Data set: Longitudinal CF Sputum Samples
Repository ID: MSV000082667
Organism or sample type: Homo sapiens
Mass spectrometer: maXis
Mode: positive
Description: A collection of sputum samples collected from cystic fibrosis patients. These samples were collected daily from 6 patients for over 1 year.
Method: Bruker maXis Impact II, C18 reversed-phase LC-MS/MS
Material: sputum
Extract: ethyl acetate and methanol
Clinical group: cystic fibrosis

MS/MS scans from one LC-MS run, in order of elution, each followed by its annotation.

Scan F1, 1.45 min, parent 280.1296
strong (>30%): 120.077 [C3H10N3O2+ loss of C10H8O2] 175.085 200.070 [C12H10NO2+ loss of CH8N2O2]
medium (5-30%): 91.050 [C2H7N2O2+ loss of C11H11NO2] 103.050 [C3H7N2O2+ loss of C10H11NO2] 131.044 [C4H7N2O3+ loss of C9H11NO] 136.073 166.086 [C9H12NO2+ loss of C4H6N2O2] 172.074 201.070
-> Level 3: C13H17N3O4 | [M+H]+ | asparaginyl-phenylalanine or isomer | NC(=O)CC(N)C(=O)NC(Cc1ccccc1)C(=O)O. (Organic acids and derivatives / Carboxylic acids and derivatives)

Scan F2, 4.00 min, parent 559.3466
strong (>30%): 86.092 171.112 173.126 202.080 228.135 [C10H18N3O3+] 287.171 [C12H23N4O4+] 297.156 315.165 [C13H23N4O5+] 400.255 [C18H34N5O5+ loss of C7H13NO3]
medium (5-30%): 120.078
-> Ion C25H47N6O8+, likely [M+H]+ of C25H46N6O8; structure open. Likely class: Carboxylic acids and derivatives. (p = 0.93)

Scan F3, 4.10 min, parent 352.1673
strong (>30%): 132.078 159.089
medium (5-30%): 70.057 86.093 120.077 [C3H10N3O2+] 130.067 144.077 [C5H10N3O2+] 146.059 [C9H8NO+] 160.089 170.058
-> Trp-Phe, C20H21N3O3, [M+H]+, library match (level 2). SMILES NC(Cc1c[nH]c2ccccc12)C(=O)NC(Cc1ccccc1)C(=O)O

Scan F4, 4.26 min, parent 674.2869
strong (>30%): 120.077 [C3H10N3O2+] 251.121 [C13H19N2OS+]
medium (5-30%): 86.092 104.049 [C7H6N+] 166.084 206.098 252.122 267.135 [C13H19N2O4+] 277.119 [C14H17N2O4+] 279.115
-> Ion C32H44N5O9S+, likely [M+H]+ of C32H43N5O9S; structure open. Likely class: Carboxylic acids and derivatives. (p = 0.96).
Ranked candidates for C32H43N5O9S [M+H]+: CSCCC(N)C(=O)NC(Cc1ccccc1)C(=O)NC(CCC(=O)O)C(=O)NC(C(=O)NC(Cc1ccccc1)C(=O)O)C(C)O (in silico) (18%) | other (82%)

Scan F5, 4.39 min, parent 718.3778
strong (>30%): 229.117 [C10H17N2O4+] 263.138 [C14H19N2O3+] 343.162 [C14H23N4O6+]
medium (5-30%): 86.092 87.050 200.139 [C9H18N3O2+] 264.143 315.168 344.166 428.252
-> Ion C34H52N7O10+, likely [M+H]+ of C34H51N7O10; structure open. (p = 0.91)

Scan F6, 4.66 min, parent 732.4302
strong (>30%): 120.077 [C3H10N3O2+] 185.090 [C6H11N5O2+•] 280.167 [C14H22N3O3+] 298.177 415.256
medium (5-30%): 167.081 [C8H11N2O2+] 171.113 [C8H15N2O2+] 231.170 [C11H23N2O3+] 416.262 562.325
-> Ion C36H58N7O9+, likely [M+H]+ of C36H57N7O9; structure open. (p = 0.91)

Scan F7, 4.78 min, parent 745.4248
strong (>30%): 159.090 272.176 [C16H22N3O+]
medium (5-30%): 86.092 255.148 [C16H19N2O+] 269.161 273.179 287.172 297.157 300.168 315.169
-> Ion C36H57N8O9+, likely [M+H]+ of C36H56N8O9; structure open. (p = 0.94)

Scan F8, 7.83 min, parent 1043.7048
strong (>30%): 184.072 [C9H12O4+•] 522.357
medium (5-30%): 523.362
weak (<5%): 185.075 485.265 524.359 544.341 1043.708 [C52H105N2O14P2+ precursor]
-> Composition C52H105N2O14P2+; not identified further. Likely class: Glycerophospholipids. (p = 0.90)

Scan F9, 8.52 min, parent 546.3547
strong (>30%): 184.072
medium (5-30%): 104.104 271.114 487.279 [C23H45NaO7P+ loss of C3H9N] 546.357 [C26H54NNaO7P+ precursor]
weak (<5%): 279.125 341.305 [C21H41O3+] 461.268
-> Composition C26H54NNaO7P+; not identified further. Likely class: Glycerophospholipids. Another ion of the same compound would help confirm this. (p = 0.98)

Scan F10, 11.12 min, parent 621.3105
strong (>30%): 223.051 [C11H12O3P+] 271.207 [C19H27O+] 279.114 [C15H20O3P+] 453.124 [C21H27O7P2+ loss of C12H24] 509.187 [C25H35O7P2+ loss of C8H16] 510.190
medium (5-30%): 215.143 [C15H19O+] 297.125 [C15H22O4P+] 335.180 [C26H23+] 565.247 [C29H43O7P2+ loss of C4H8]
-> Ion C33H51O7P2+, likely [M+H]+ of C33H50O7P2; structure open. (p = 0.92).
Ranked candidates for C33H50O7P2 [M+H]+: CC(C)(C)c1ccc(OP2OCC3(CO2)COP(=O)(Oc2ccc(C(C)(C)C)cc2C(C)(C)C)OC3)c(C(C)(C)C)c1 (30%) | CC(C)(C)c1ccc(OP2(=O)OCC3(CO2)COP(=O)(c2ccc(C(C)(C)C)cc2C(C)(C)C)OC3)c(C(C)(C)C)c1 (in silico) (4%) | other (66%)

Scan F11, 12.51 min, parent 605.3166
strong (>30%): 223.051 [C11H12O3P+] 271.206 [C19H27O+] 279.115 [C15H20O3P+]
medium (5-30%): 147.113 215.140 280.117 297.125 335.178 [C19H28O3P+] 343.086 605.314 [C33H51O6P2+ precursor]
-> [M+H]+ of C33H50O6P2. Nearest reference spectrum Bis (2,4-di-tert-butylphenyl) pentaerythritol diphosphite, CC(C)(C)c1ccc(OP2OCC3(CO2)COP(Oc2ccc(C(C)(C)C)cc2C(C)(C)C)OC3)c(C(C)(C)C)c1; the fit is partial, so an isomer is as likely.
